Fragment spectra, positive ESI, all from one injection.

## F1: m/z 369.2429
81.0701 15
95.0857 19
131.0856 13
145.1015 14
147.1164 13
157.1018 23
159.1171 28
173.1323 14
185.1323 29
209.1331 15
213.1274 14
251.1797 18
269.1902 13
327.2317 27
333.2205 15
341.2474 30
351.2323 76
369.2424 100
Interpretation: Ion formula C24H33O3+; adduct and structure open. Retention 279 s.
Peak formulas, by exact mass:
- 81.0701 C6H9+
- 95.0857 C7H11+
- 131.0856 C10H11+
- 145.1015 C11H13+
- 147.1164 C11H15+
- 157.1018 C12H13+
- 159.1171 C12H15+
- 173.1323 C13H17+
- 185.1323 C14H17+
- 209.1331 C16H17+
- 213.1274 C15H17O+
- 251.1797 C19H23+
- 269.1902 C19H25O+
- 327.2317 C22H31O2+ loss of C2H2O
- 333.2205 C24H29O+ loss of 2 H2O
- 341.2474 C23H33O2+ loss of CO
- 351.2323 C24H31O2+ loss of H2O
- 369.2424 C24H33O3+ (precursor)

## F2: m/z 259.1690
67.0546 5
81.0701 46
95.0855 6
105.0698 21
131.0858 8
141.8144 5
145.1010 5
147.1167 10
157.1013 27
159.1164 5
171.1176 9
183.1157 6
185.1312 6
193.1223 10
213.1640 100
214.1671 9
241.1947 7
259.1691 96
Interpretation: Ion formula C17H23O2+; adduct and structure open. Retention 286 s.
Peak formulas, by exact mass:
- 67.0546 C5H7+
- 81.0701 C6H9+
- 95.0855 C7H11+
- 105.0698 C8H9+
- 131.0858 C10H11+
- 145.1010 C11H13+
- 147.1167 C11H15+
- 157.1013 C12H13+
- 159.1164 C12H15+
- 171.1176 C13H15+ loss of C4H8O2
- 193.1223 C12H17O2+ loss of C5H6
- 213.1640 C16H21+ loss of CH2O2
- 259.1691 C17H23O2+ (precursor)

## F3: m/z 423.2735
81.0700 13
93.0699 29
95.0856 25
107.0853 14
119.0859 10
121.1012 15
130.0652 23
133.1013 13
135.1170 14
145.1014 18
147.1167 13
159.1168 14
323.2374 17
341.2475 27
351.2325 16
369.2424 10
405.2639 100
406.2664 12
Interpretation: Ion C24H39O6+, likely [M+H]+ of C24H38O6; structure open. Retention 292 s.
Peak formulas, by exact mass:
- 81.0700 C6H9+
- 93.0699 C7H9+
- 95.0856 C7H11+
- 107.0853 C8H11+
- 119.0859 C9H11+
- 121.1012 C9H13+
- 133.1013 C10H13+
- 135.1170 C10H15+
- 145.1014 C11H13+
- 147.1167 C11H15+
- 159.1168 C12H15+
- 323.2374 C23H31O+
- 341.2475 C23H33O2+ loss of CH6O4
- 351.2325 C24H31O2+ loss of H8O4
- 369.2424 C24H33O3+ loss of 3 H2O
- 405.2639 C24H37O5+ loss of H2O

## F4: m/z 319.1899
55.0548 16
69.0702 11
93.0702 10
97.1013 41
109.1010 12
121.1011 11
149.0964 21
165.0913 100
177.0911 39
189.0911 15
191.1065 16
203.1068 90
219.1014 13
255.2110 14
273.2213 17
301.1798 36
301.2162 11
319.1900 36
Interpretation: Ion formula C19H27O4+; adduct and structure open. Retention 279 s.
Peak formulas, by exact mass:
- 55.0548 C4H7+
- 69.0702 C5H9+
- 93.0702 C7H9+
- 97.1013 C7H13+
- 109.1010 C8H13+
- 121.1011 C9H13+
- 149.0964 C10H13O+
- 165.0913 C10H13O2+
- 177.0911 C11H13O2+
- 189.0911 C12H13O2+
- 191.1065 C12H15O2+
- 203.1068 C13H15O2+
- 219.1014 C13H15O3+
- 301.1798 C19H25O3+ loss of H2O
- 319.1900 C19H27O4+ (precursor)

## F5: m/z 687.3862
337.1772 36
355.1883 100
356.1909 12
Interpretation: Ion formula C40H56NaO8+; adduct and structure open. Retention 277 s.
Peak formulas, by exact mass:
- 337.1772 C20H26NaO3+
- 355.1883 C20H28NaO4+

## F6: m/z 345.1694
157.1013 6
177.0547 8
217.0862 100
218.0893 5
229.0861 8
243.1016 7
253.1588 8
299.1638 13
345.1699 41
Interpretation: Ion formula C20H25O5+; adduct and structure open. Retention 276 s.
Peak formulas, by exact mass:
- 157.1013 C12H13+
- 177.0547 C10H9O3+
- 217.0862 C13H13O3+
- 229.0861 C14H13O3+
- 243.1016 C15H15O3+
- 253.1588 C18H21O+ loss of C2H4O4
- 299.1638 C19H23O3+ loss of CH2O2
- 345.1699 C20H25O5+ (precursor)

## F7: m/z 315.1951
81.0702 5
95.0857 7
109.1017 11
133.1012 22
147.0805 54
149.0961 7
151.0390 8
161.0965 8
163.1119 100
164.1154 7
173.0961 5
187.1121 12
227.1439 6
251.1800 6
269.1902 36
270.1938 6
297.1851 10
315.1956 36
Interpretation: Ion formula C20H27O3+; adduct and structure open. Retention 293 s.
Peak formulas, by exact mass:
- 81.0702 C6H9+
- 95.0857 C7H11+
- 109.1017 C8H13+
- 133.1012 C10H13+
- 147.0805 C10H11O+
- 149.0961 C10H13O+
- 151.0390 C8H7O3+
- 161.0965 C11H13O+
- 163.1119 C11H15O+
- 173.0961 C12H13O+
- 187.1121 C13H15O+
- 227.1439 C16H19O+ loss of C4H8O2
- 251.1800 C19H23+ loss of CH2O2 + H2O
- 269.1902 C19H25O+ loss of CH2O2
- 297.1851 C20H25O2+ loss of H2O
- 315.1956 C20H27O3+ (precursor)
Ranked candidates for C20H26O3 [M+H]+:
- 10% CC(C)c1ccc2c(c1)C(=O)CC1C(C)(C(=O)O)CCCC21C
- 4% 12-Oxograndiflorenic acid, C=C1CC23CCC4C(C)(C(=O)O)CCCC4(C)C2=CC(=O)C1C3
- 86% not listed

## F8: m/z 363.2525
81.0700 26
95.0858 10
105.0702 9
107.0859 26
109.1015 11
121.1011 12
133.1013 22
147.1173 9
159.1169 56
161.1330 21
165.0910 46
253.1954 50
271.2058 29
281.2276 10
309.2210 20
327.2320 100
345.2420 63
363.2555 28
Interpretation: Ion C22H35O4+, likely [M+H]+ of C22H34O4; structure open. Retention 281 s.
Peak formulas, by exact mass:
- 81.0700 C6H9+
- 95.0858 C7H11+
- 105.0702 C8H9+
- 107.0859 C8H11+
- 109.1015 C8H13+
- 121.1011 C9H13+
- 133.1013 C10H13+
- 147.1173 C11H15+
- 159.1169 C12H15+
- 161.1330 C12H17+
- 165.0910 C10H13O2+
- 253.1954 C19H25+
- 271.2058 C19H27O+ loss of C3H8O3
- 281.2276 C21H29+ loss of CH6O4
- 309.2210 C22H29O+ loss of 3 H2O
- 327.2320 C22H31O2+ loss of 2 H2O
- 345.2420 C22H33O3+ loss of H2O
- 363.2555 C22H35O4+ (precursor)
Ranked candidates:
- 12% Dinorhyocholic acid, CC(C(=O)O)C1CCC2C3C(O)C(O)C4CC(O)CCC4(C)C3CCC12C as [M+H-H2O]+
- 9% CC1C(=O)OC2CC3C4CCC5CC(O)C(O)CC5(C)C4CCC3(C)C21 as [M+H]+
- 8% CC(C(=O)O)C1CCC2C3CCC4CC(O)CCC4(C)C3C(=O)CC12C as [M+H]+
- 7% Dinoravicholic acid, CC(C(=O)O)C1C(O)CC2C3C(O)CC4CC(O)CCC4(C)C3CCC21C as [M+H-H2O]+
- 64% not listed

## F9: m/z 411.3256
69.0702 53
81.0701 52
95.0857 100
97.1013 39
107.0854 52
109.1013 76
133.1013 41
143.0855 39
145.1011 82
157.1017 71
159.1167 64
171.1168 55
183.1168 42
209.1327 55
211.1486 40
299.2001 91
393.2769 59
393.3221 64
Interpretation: Ion formula C28H43O2+; adduct and structure open. Class: Steroids and steroid derivatives. Retention 285 s.
Peak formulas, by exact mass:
- 69.0702 C5H9+
- 81.0701 C6H9+
- 95.0857 C7H11+
- 97.1013 C7H13+
- 107.0854 C8H11+
- 109.1013 C8H13+
- 133.1013 C10H13+
- 143.0855 C11H11+
- 145.1011 C11H13+
- 157.1017 C12H13+
- 159.1167 C12H15+
- 171.1168 C13H15+
- 183.1168 C14H15+
- 209.1327 C16H17+
- 211.1486 C16H19+
- 299.2001 C20H27O2+

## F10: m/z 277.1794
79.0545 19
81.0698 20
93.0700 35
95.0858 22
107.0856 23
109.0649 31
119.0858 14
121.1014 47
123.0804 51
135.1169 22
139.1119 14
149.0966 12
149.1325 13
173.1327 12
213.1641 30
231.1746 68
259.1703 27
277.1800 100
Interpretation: Ion formula C17H25O3+; adduct and structure open. Retention 282 s.
Peak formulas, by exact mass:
- 79.0545 C6H7+
- 81.0698 C6H9+
- 93.0700 C7H9+
- 95.0858 C7H11+
- 107.0856 C8H11+
- 109.0649 C7H9O+
- 119.0858 C9H11+
- 121.1014 C9H13+
- 123.0804 C8H11O+
- 135.1169 C10H15+
- 139.1119 C9H15O+
- 149.0966 C10H13O+
- 149.1325 C11H17+
- 173.1327 C13H17+
- 213.1641 C16H21+ loss of CH2O2 + H2O
- 231.1746 C16H23O+ loss of CH2O2
- 259.1703 C17H23O2+ loss of H2O
- 277.1800 C17H25O3+ (precursor)

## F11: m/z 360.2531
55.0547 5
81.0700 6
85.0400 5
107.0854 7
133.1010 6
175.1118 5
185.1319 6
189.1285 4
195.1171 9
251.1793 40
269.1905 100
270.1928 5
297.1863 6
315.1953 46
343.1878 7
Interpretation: Ion formula C22H34NO3+; adduct and structure open. Retention 277 s.
Peak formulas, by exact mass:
- 55.0547 C4H7+
- 81.0700 C6H9+
- 107.0854 C8H11+
- 133.1010 C10H13+
- 175.1118 C12H15O+
- 185.1319 C14H17+
- 189.1285 C13H17O+
- 195.1171 C15H15+
- 251.1793 C19H23+
- 269.1905 C19H25O+ loss of C3H9NO2
- 297.1863 C20H25O2+ loss of C2H9NO
- 315.1953 C20H27O3+ loss of C2H7N

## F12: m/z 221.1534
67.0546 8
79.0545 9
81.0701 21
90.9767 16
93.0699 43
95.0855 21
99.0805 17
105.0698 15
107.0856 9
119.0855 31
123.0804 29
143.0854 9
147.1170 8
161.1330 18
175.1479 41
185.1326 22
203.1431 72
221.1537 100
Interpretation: Ion formula C14H21O2+; adduct and structure open. Retention 297 s.
Peak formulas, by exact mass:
- 67.0546 C5H7+
- 79.0545 C6H7+
- 81.0701 C6H9+
- 93.0699 C7H9+
- 95.0855 C7H11+
- 99.0805 C6H11O+
- 105.0698 C8H9+
- 107.0856 C8H11+
- 119.0855 C9H11+
- 123.0804 C8H11O+ loss of C6H10O
- 143.0854 C11H11+ loss of C3H10O2
- 147.1170 C11H15+ loss of C3H6O2
- 161.1330 C12H17+ loss of C2H4O2
- 175.1479 C13H19+ loss of CH2O2
- 185.1326 C14H17+ loss of 2 H2O
- 203.1431 C14H19O+ loss of H2O
- 221.1537 C14H21O2+ (precursor)

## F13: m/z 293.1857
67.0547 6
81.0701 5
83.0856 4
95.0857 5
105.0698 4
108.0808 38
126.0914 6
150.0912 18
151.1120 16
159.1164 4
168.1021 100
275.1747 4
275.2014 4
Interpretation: Ion formula C16H25N2O3+; adduct and structure open. Retention 294 s.
Peak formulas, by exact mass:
- 67.0547 C5H7+
- 81.0701 C6H9+
- 83.0856 C6H11+
- 95.0857 C7H11+
- 105.0698 C8H9+
- 108.0808 C7H10N+
- 126.0914 C7H12NO+
- 150.0912 C9H12NO+
- 151.1120 C10H15O+
- 159.1164 C12H15+
- 168.1021 C9H14NO2+
- 275.1747 C16H23N2O2+ loss of H2O

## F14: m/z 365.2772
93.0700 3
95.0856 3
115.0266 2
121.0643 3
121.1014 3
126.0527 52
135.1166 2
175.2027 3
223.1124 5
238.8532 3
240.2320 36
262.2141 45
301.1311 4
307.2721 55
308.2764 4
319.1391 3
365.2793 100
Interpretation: Lauramidopropyl betaine, CCCCCCCCCCCC(=O)NCCC[N+](C)(C)CC(=O)[O-] or a close isomer (C19H38N2O3, [M+Na]+). Retention 294 s.
Peak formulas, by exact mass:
- 93.0700 C7H9+
- 95.0856 C7H11+
- 121.0643 C8H9O+
- 121.1014 C9H13+
- 126.0527 C4H9NNaO2+
- 135.1166 C10H15+
- 240.2320 C15H30NO+
- 262.2141 C15H29NNaO+
- 307.2721 C17H36N2NaO+ loss of C2H2O2
- 365.2793 C19H38N2NaO3+ (precursor)
Ranked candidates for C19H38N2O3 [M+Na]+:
- 93% Lauramidopropyl betaine, CCCCCCCCCCCC(=O)NCCC[N+](C)(C)CC(=O)[O-]
- 7% not listed

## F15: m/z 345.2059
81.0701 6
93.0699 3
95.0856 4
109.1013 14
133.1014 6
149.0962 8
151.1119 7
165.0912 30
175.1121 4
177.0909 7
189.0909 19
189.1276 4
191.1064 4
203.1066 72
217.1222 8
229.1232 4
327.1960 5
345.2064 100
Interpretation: Ion C21H29O4+, likely [M+H]+ of C21H28O4; structure open. Retention 282 s.
Peak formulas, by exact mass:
- 81.0701 C6H9+
- 93.0699 C7H9+
- 95.0856 C7H11+
- 109.1013 C8H13+
- 133.1014 C10H13+
- 149.0962 C10H13O+
- 151.1119 C10H15O+
- 165.0912 C10H13O2+
- 175.1121 C12H15O+
- 177.0909 C11H13O2+
- 189.0909 C12H13O2+
- 189.1276 C13H17O+
- 191.1064 C12H15O2+
- 203.1066 C13H15O2+
- 217.1222 C14H17O2+
- 229.1232 C15H17O2+
- 327.1960 C21H27O3+ loss of H2O
- 345.2064 C21H29O4+ (precursor)
Ranked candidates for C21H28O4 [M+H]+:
- 15% CC(=CCCC1(C)C=Cc2c(C)c(O)c(C)c(C)c2O1)CCC(=O)O (in silico)
- 85% not listed

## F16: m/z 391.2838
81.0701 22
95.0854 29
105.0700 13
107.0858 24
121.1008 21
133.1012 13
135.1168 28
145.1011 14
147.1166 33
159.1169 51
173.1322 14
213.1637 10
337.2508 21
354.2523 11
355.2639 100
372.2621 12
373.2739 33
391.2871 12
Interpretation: Ion formula C24H39O4+; adduct and structure open. Class: Steroids and steroid derivatives. Retention 282 s.
Peak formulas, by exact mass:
- 81.0701 C6H9+
- 95.0854 C7H11+
- 105.0700 C8H9+
- 107.0858 C8H11+
- 121.1008 C9H13+
- 133.1012 C10H13+
- 135.1168 C10H15+
- 145.1011 C11H13+
- 147.1166 C11H15+
- 159.1169 C12H15+
- 173.1322 C13H17+
- 213.1637 C16H21+
- 355.2639 C24H35O2+ loss of 2 H2O
- 373.2739 C24H37O3+ loss of H2O
- 391.2871 C24H39O4+ (precursor)

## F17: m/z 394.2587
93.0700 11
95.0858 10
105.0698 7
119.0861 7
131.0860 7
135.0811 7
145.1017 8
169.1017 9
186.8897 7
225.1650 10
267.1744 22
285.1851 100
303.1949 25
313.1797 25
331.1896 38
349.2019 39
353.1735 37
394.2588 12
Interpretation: Ion C22H36NO5+, likely [M+NH4]+ of C22H32O5; structure open. Retention 293 s.
Peak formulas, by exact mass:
- 93.0700 C7H9+
- 95.0858 C7H11+
- 105.0698 C8H9+
- 119.0861 C9H11+
- 131.0860 C10H11+
- 135.0811 C9H11O+
- 145.1017 C11H13+
- 169.1017 C13H13+
- 267.1744 C19H23O+
- 285.1851 C19H25O2+
- 303.1949 C19H27O3+ loss of C3H9NO2
- 313.1797 C20H25O3+ loss of C2H11NO2
- 331.1896 C20H27O4+ loss of C2H9NO
- 349.2019 C20H29O5+ loss of C2H7N
- 394.2588 C22H36NO5+ (precursor)
Ranked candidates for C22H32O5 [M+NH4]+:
- 7% CCOC1C=C(CCC2(C)C(C)CCC3(C)C(C(=O)O)=CCCC32)C(=O)O1
- 4% CCOC1OC(=O)C2=C1C1(C)CCC3C(C)(C(=O)O)CCCC3(C)C1CC2 (in silico)
- 3% CCOC12CC3C(CCC4C(C)(C(=O)O)CCCC34C)C(C)C1=CC(=O)O2 (in silico)
- 86% not listed

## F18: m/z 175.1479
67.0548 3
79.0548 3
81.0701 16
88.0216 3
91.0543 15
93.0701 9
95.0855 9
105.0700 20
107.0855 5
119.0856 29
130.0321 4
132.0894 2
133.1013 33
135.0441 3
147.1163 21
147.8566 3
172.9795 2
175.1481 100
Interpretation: Ion formula C13H19+; adduct and structure open. Retention 284 s.
Peak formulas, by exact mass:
- 67.0548 C5H7+
- 79.0548 C6H7+ loss of C7H12
- 81.0701 C6H9+ loss of C7H10
- 91.0543 C7H7+ loss of C6H12
- 93.0701 C7H9+ loss of C6H10
- 95.0855 C7H11+ loss of C6H8
- 105.0700 C8H9+ loss of C5H10
- 107.0855 C8H11+ loss of C5H8
- 119.0856 C9H11+ loss of C4H8
- 133.1013 C10H13+ loss of C3H6
- 147.1163 C11H15+ loss of C2H4
- 175.1481 C13H19+ (precursor)
Ranked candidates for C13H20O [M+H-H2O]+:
- 12% 2,5,5-trimethyl-1,3,6,7-tetrahydronaphthalen-2-ol, CC1(O)CC=C2C(=CCCC2(C)C)C1
- 3% CC1=CC2=CC(O)CC(C)(C)C2CC1 (in silico)
- 85% not listed

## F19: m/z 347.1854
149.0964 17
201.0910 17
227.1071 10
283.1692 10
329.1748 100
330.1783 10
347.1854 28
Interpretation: Ion C20H27O5+, likely [M+H]+ of C20H26O5; structure open. Class: Prenol lipids. Retention 288 s.
Peak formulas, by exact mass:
- 149.0964 C10H13O+
- 201.0910 C13H13O2+
- 227.1071 C15H15O2+
- 283.1692 C19H23O2+ loss of CH2O2 + H2O
- 329.1748 C20H25O4+ loss of H2O
- 347.1854 C20H27O5+ (precursor)

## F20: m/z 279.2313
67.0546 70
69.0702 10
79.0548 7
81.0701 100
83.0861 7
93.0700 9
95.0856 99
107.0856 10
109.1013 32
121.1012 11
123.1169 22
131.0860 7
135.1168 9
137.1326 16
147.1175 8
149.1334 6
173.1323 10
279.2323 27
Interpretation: Ion formula C18H31O2+; adduct and structure open. Retention 295 s.
Peak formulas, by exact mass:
- 67.0546 C5H7+
- 69.0702 C5H9+
- 79.0548 C6H7+
- 81.0701 C6H9+
- 83.0861 C6H11+
- 93.0700 C7H9+
- 95.0856 C7H11+
- 107.0856 C8H11+
- 109.1013 C8H13+
- 121.1012 C9H13+
- 123.1169 C9H15+
- 131.0860 C10H11+
- 135.1168 C10H15+
- 137.1326 C10H17+
- 147.1175 C11H15+
- 149.1334 C11H17+
- 279.2323 C18H31O2+ (precursor)

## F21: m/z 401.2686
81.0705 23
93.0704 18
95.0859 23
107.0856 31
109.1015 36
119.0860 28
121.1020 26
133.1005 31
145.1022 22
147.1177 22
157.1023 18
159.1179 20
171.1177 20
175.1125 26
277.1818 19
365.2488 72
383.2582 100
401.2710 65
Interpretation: Level 3: related to the [M+H]+ ion of 9-acetyl-17-hydroxy-10,14-dimethyl-20-oxahexacyclo[11.9.0.0<2,10>.0<4,9>.0<14, 19>.0<19,21>]docosane, CC(=O)C12CCCCC1CC1C3CC4OC45CC(O)CCC5(C)C3CCC12C, with +O -H2 (+13.9793 Da). So [M+H]+ of C25H36O4. The link is tentative. Retention 278 s.
Peak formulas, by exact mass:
- 81.0705 C6H9+
- 93.0704 C7H9+
- 95.0859 C7H11+
- 107.0856 C8H11+
- 109.1015 C8H13+
- 119.0860 C9H11+
- 121.1020 C9H13+
- 133.1005 C10H13+
- 145.1022 C11H13+
- 147.1177 C11H15+
- 157.1023 C12H13+
- 159.1179 C12H15+
- 171.1177 C13H15+
- 175.1125 C12H15O+
- 365.2488 C25H33O2+ loss of 2 H2O
- 383.2582 C25H35O3+ loss of H2O
- 401.2710 C25H37O4+ (precursor)

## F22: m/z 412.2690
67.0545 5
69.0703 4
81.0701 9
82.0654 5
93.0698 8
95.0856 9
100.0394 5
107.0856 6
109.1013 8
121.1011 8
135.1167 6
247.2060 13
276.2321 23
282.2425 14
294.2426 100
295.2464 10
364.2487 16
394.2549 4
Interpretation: Ion formula C22H38NO6+; adduct and structure open. Retention 287 s.
Peak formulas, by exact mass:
- 67.0545 C5H7+
- 69.0703 C5H9+
- 81.0701 C6H9+
- 82.0654 C5H8N+
- 93.0698 C7H9+
- 95.0856 C7H11+
- 100.0394 C4H6NO2+
- 107.0856 C8H11+
- 109.1013 C8H13+
- 121.1011 C9H13+
- 135.1167 C10H15+
- 247.2060 C17H27O+
- 276.2321 C18H30NO+
- 282.2425 C17H32NO2+
- 294.2426 C18H32NO2+
- 364.2487 C21H34NO4+ loss of CH4O2

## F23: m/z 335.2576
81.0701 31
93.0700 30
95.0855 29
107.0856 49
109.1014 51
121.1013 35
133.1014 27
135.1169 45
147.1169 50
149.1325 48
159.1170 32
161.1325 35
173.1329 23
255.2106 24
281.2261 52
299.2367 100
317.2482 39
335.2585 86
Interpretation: C21H34O3, [M+H]+: 11-Keto-pregnanediol or an isomer (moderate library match). CC(O)C1CCC2C3CCC4CC(O)CCC4(C)C3C(=O)CC12C. Retention 295 s.
Peak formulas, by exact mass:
- 95.0855 C7H11+
- 107.0856 C8H11+
- 109.1014 C8H13+
- 121.1013 C9H13+
- 133.1014 C10H13+
- 135.1169 C10H15+
- 147.1169 C11H15+
- 149.1325 C11H17+
- 159.1170 C12H15+
- 161.1325 C12H17+
- 173.1329 C13H17+
- 255.2106 C19H27+ loss of C2H8O3
- 281.2261 C21H29+ loss of 3 H2O
- 299.2367 C21H31O+ loss of 2 H2O
- 317.2482 C21H33O2+ loss of H2O
- 335.2585 C21H35O3+ (precursor)

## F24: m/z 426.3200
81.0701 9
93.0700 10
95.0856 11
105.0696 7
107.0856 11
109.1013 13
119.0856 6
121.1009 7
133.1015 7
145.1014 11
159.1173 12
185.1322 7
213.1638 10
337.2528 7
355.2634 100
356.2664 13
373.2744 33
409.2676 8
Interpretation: Formula C24H40O5, ion [M+NH4]+. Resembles cholic acid (CC(CCC(=O)O)C1CCC2C3C(O)CC4CC(O)CCC4(C)C3CC(O)C12C) but not peak for peak; possibly an isomer. Retention 296 s.
Peak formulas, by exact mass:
- 81.0701 C6H9+
- 93.0700 C7H9+
- 95.0856 C7H11+
- 105.0696 C8H9+
- 107.0856 C8H11+
- 109.1013 C8H13+
- 119.0856 C9H11+
- 121.1009 C9H13+
- 133.1015 C10H13+
- 145.1014 C11H13+
- 159.1173 C12H15+
- 185.1322 C14H17+
- 213.1638 C16H21+
- 337.2528 C24H33O+ loss of H11NO4
- 355.2634 C24H35O2+ loss of H9NO3
- 373.2744 C24H37O3+ loss of 2 H2O + NH3

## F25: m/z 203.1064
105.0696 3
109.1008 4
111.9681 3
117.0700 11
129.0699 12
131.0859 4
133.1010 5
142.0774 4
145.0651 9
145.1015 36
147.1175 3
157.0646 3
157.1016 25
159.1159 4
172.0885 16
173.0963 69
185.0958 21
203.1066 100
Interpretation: Ion formula C13H15O2+; adduct and structure open. Retention 277 s.
Peak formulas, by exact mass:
- 105.0696 C8H9+ loss of C5H6O2
- 117.0700 C9H9+ loss of C4H6O2
- 129.0699 C10H9+ loss of C3H6O2
- 131.0859 C10H11+ loss of C3H4O2
- 133.1010 C10H13+ loss of C3H2O2
- 145.0651 C10H9O+ loss of C3H6O
- 145.1015 C11H13+ loss of C2H2O2
- 147.1175 C11H15+ loss of C2O2
- 157.0646 C11H9O+ loss of C2H6O
- 157.1016 C12H13+ loss of CH2O2
- 172.0885 C12H12O+•
- 173.0963 C12H13O+ loss of CH2O
- 185.0958 C13H13O+ loss of H2O
- 203.1066 C13H15O2+ (precursor)

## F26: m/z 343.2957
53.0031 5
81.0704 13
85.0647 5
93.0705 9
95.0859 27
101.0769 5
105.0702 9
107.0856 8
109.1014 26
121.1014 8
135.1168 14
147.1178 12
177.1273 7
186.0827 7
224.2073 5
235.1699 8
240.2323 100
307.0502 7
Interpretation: Ion formula C19H39N2O3+; adduct and structure open. Retention 296 s.
Peak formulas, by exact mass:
- 53.0031 C3HO+
- 81.0704 C6H9+
- 85.0647 C5H9O+
- 93.0705 C7H9+
- 95.0859 C7H11+
- 105.0702 C8H9+
- 107.0856 C8H11+
- 109.1014 C8H13+
- 121.1014 C9H13+
- 135.1168 C10H15+
- 147.1178 C11H15+
- 177.1273 C12H17O+
- 240.2323 C15H30NO+

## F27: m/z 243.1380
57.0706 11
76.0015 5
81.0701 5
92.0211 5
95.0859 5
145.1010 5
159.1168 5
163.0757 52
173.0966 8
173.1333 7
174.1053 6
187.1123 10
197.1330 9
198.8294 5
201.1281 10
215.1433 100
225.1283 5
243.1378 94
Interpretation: Ion formula C16H19O2+; adduct and structure open. Retention 290 s.
Peak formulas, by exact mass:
- 57.0706 C4H9+
- 81.0701 C6H9+
- 95.0859 C7H11+
- 145.1010 C11H13+ loss of C5H6O2
- 159.1168 C12H15+ loss of C4H4O2
- 163.0757 C10H11O2+ loss of C6H8
- 173.0966 C12H13O+ loss of C4H6O
- 173.1333 C13H17+ loss of C3H2O2
- 187.1123 C13H15O+ loss of C3H4O
- 197.1330 C15H17+ loss of CH2O2
- 201.1281 C14H17O+ loss of C2H2O
- 215.1433 C15H19O+ loss of CO
- 225.1283 C16H17O+ loss of H2O
- 243.1378 C16H19O2+ (precursor)

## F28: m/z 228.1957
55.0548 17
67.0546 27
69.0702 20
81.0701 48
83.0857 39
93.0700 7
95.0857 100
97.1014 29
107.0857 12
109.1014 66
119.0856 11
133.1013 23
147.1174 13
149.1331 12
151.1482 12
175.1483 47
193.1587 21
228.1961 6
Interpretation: Ion formula C13H26NO2+; adduct and structure open. Retention 279 s.
Peak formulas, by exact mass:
- 55.0548 C4H7+
- 67.0546 C5H7+
- 69.0702 C5H9+
- 81.0701 C6H9+
- 83.0857 C6H11+
- 93.0700 C7H9+
- 95.0857 C7H11+
- 97.1014 C7H13+
- 107.0857 C8H11+
- 109.1014 C8H13+
- 119.0856 C9H11+
- 133.1013 C10H13+ loss of C3H13NO2
- 147.1174 C11H15+ loss of C2H11NO2
- 149.1331 C11H17+ loss of C2H9NO2
- 151.1482 C11H19+ loss of C2H7NO2
- 175.1483 C13H19+ loss of 2 H2O + NH3
- 193.1587 C13H21O+ loss of H2O + NH3
- 228.1961 C13H26NO2+ (precursor)

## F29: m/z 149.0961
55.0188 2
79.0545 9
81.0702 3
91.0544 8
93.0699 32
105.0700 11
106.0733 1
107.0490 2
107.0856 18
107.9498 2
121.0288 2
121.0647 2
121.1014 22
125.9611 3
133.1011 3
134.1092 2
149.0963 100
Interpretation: Ion formula C10H13O+; adduct and structure open. Retention 287 s.
Peak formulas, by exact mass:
- 55.0188 C3H3O+ loss of C7H10
- 79.0545 C6H7+ loss of C4H6O
- 81.0702 C6H9+ loss of C4H4O
- 91.0544 C7H7+ loss of C3H6O
- 93.0699 C7H9+ loss of C3H4O
- 105.0700 C8H9+ loss of C2H4O
- 107.0490 C7H7O+ loss of C3H6
- 107.0856 C8H11+ loss of C2H2O
- 121.0647 C8H9O+ loss of C2H4
- 121.1014 C9H13+ loss of CO
- 149.0963 C10H13O+ (precursor)

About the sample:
Source: Rattus norvegicus
Acquired on: Q Exactive
Preparation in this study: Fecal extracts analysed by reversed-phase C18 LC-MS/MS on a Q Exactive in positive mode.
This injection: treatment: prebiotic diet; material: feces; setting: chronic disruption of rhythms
Title: ONR Primary - Rat - fecal
